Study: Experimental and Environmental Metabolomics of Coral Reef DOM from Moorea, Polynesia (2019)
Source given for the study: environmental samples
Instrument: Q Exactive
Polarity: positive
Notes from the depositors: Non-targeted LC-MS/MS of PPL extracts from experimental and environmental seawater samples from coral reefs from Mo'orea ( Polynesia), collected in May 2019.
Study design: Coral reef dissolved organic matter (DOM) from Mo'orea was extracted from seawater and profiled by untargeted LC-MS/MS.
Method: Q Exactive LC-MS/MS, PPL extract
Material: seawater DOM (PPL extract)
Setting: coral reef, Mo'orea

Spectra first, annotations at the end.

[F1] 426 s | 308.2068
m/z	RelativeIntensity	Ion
97.1012	78	C7H13+
99.0441	53	C5H7O2+
103.0754	102	C5H11O2+
125.0961	94	C8H13O+
189.1123	46	C9H17O4+
197.1172	203	C11H17O3+
199.1329	106	C11H19O3+
215.1280	999	C11H19O4+ (C3H11NO2 lost)
229.1435	94	C12H21O4+ (C2H9NO2 lost)
273.1699	292	C14H25O5+ (H2O + NH3 lost)
291.1809	76	C14H27O6+ (NH3 lost)
[F2] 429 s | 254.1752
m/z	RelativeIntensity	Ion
79.0544	38
95.0855	206	C7H11+
96.0807	668	C6H10N+
98.0964	52	C6H12N+
114.0913	236	C6H12NO+
123.0804	603
126.0913	65	C7H12NO+
218.1533	37
219.1379	38
236.1645	999	C14H22NO2+ (H2O lost)
254.1731	102	precursor
[F3] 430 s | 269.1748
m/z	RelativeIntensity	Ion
81.0700	276	C6H9+
93.0699	224	C7H9+
95.0855	403	C7H11+
99.0441	330	C5H7O2+
101.0597	688	C5H9O2+
105.0699	446	C8H9+
107.0855	893	C8H11+
109.1012	321	C8H13+
111.0805	320	C7H11O+
119.0855	331	C9H11+
121.1012	319
123.1168	453	C9H15+
127.0754	240	C7H11O2+
129.0546	324	C6H9O3+
133.1012	452	C10H13+
135.1168	229	C10H15+
139.0753	243	C8H11O2+
145.1012	351	C11H13+
147.1169	497	C11H15+
159.1169	350	C12H15+
173.1325	624	C13H17+ (C2H8O4 lost)
175.1119	276	C12H15O+ (C3H10O3 lost)
191.1431	255	C13H19O+ (C2H6O3 lost)
197.1325	507	C15H17+ (H8O4 lost)
201.1638	330
215.1432	511	C15H19O+ (3 H2O lost)
233.1539	999	C15H21O2+ (2 H2O lost)
251.1661	802
[F4] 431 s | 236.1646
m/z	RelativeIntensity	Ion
79.0544	34	C6H7+
95.0491	39	C6H7O+
95.0856	111	C7H11+
96.0808	397	C6H10N+
105.0700	39	C8H9+
107.0857	40	C8H11+
108.0887	37
114.0915	122	C6H12NO+
123.0805	322
125.0963	36	C8H13O+
126.0994	40
148.1206	63
150.1359	37
156.1384	34	C9H18NO+ (C5H4O lost)
159.0803	54	C11H11O+ (C3H11NO lost)
159.1168	41	C12H15+ (C2H7NO2 lost)
160.1204	120
164.1155	41
174.1487	59
176.1159	72
177.1274	76	C12H17O+ (C2H5NO lost)
178.1309	311
190.1673	73
191.1255	57
191.1430	36	C13H19O+ (CH3NO lost)
201.1274	172	C14H17O+ (H2O + NH3 lost)
218.1620	200
236.1647	999	precursor
[F5] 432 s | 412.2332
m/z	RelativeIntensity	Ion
81.0701	56	C6H9+
83.0493	87	C5H7O+
85.0651	62	C5H9O+
93.0699	70	C7H9+
95.0492	139	C6H7O+
95.0856	63	C7H11+
99.0441	135	C5H7O2+
101.0598	186	C5H9O2+
107.0857	64	C8H11+
109.0649	117	C7H9O+
113.0598	145	C6H9O2+
119.0493	999	C8H7O+
119.0855	54	C9H11+
123.0806	57
131.0704	114	C6H11O3+
135.0804	66	C9H11O+
137.0598	79	C8H9O2+
145.1013	60	C11H13+
159.1171	59	C12H15+
161.0962	51	C11H13O+
165.0912	52	C10H13O2+
249.1119	148	C14H17O4+
267.1227	430	C14H19O5+
299.2002	85	C20H27O2+
317.2110	188	C20H29O3+ (CH5NO4 lost)
349.1646	191	C19H25O6+ (C2H9NO lost)
359.1852	56	C21H27O5+ (2 H2O + NH3 lost)
377.1970	73	C21H29O6+ (H2O + NH3 lost)
[F6] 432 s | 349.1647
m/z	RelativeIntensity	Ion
83.0493	107	C5H7O+
85.0650	52	C5H9O+
93.0699	53	C7H9+
95.0492	250	C6H7O+
95.0856	46	C7H11+
97.0647	43	C6H9O+
99.0441	52	C5H7O2+
101.0598	57	C5H9O2+
105.0700	38
107.0857	44	C8H11+
109.0649	78	C7H9O+
113.0598	132	C6H9O2+
119.0493	999	C8H7O+
119.0856	49	C9H11+
121.1011	38
123.0805	42
133.1012	43	C10H13+
135.0804	52	C9H11O+
137.0599	42	C8H9O2+
145.1012	40	C11H13+
149.0962	37
159.1172	43	C12H15+
161.0964	36
191.0703	53	C11H11O3+
249.1119	72	C14H17O4+
313.1804	37
331.1906	58
349.1633	71	precursor
[F7] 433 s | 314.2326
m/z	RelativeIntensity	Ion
85.0651	231	C5H9O+
93.0700	235	C7H9+
95.0856	345	C7H11+
99.0442	999	C5H7O2+
107.0857	318	C8H11+
109.0649	362	C7H9O+
109.1014	246	C8H13+
114.0915	327
119.0857	246	C9H11+
121.1013	247
125.0599	409	C7H9O2+
133.1013	353	C10H13+
139.0753	287	C8H11O2+
147.1169	235	C11H15+
159.1170	326	C12H15+
167.1070	415	C10H15O2+
173.1326	314
175.1122	238
179.1069	254
191.1431	320
221.1178	274
233.1541	629	C15H21O2+ (C2H11NO2 lost)
239.1279	620
251.1665	556
261.1497	461
269.1541	358
279.1604	723
297.1690	631
[F8] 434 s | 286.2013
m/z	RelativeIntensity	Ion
81.0700	68	C6H9+
95.0855	109	C7H11+
99.0441	51	C5H7O2+
101.0597	380	C5H9O2+
105.0699	147	C8H9+
107.0855	325	C8H11+
111.0805	86	C7H11O+
123.0805	52
123.1168	295	C9H15+
125.0961	62	C8H13O+
127.0753	152	C7H11O2+
129.0546	240	C6H9O3+
133.1012	92	C10H13+
135.1168	53	C10H15+
139.0754	105	C8H11O2+
157.1012	50	C12H13+
171.1170	55	C13H15+
173.1326	190	C13H17+
175.1118	115	C12H15O+
187.1482	51	C14H19+ (CH9NO4 lost)
191.1431	103	C13H19O+ (C2H9NO3 lost)
193.1223	92	C12H17O2+ (C3H11NO2 lost)
197.1325	397	C15H17+ (H11NO4 lost)
209.1537	88	C13H21O2+ (C2H7NO2 lost)
215.1432	363	C15H19O+ (H9NO3 lost)
233.1537	802	C15H21O2+ (2 H2O + NH3 lost)
251.1642	999	C15H23O3+ (H2O + NH3 lost)
269.1748	881	C15H25O4+ (NH3 lost)

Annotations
F1 (308.2068): Ion C14H30NO6+, likely [M+NH4]+ of C14H26O6; structure open. Confidence 1.00.
Candidates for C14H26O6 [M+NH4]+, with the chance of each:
  COCCOCCOC(=O)CCCCCCCC(=O)O (in silico), p=0.13
  something else, p=0.87
F2 (254.1752): The ion is C14H24NO3+. Confidence 1.00.
F3 (269.1748): The ion is C15H25O4+. Confidence 1.00. May be an in-source fragment of F8.
F4 (236.1646): The ion is C14H22NO2+. Confidence 0.99.
F5 (412.2332): Tentative composition C21H34NO7+.
F6 (349.1647): The ion is C19H25O6+.
F7 (314.2326): The ion is C17H32NO4+.
F8 (286.2013): Ion C15H28NO4+, likely [M+NH4]+ of C15H24O4; structure open.
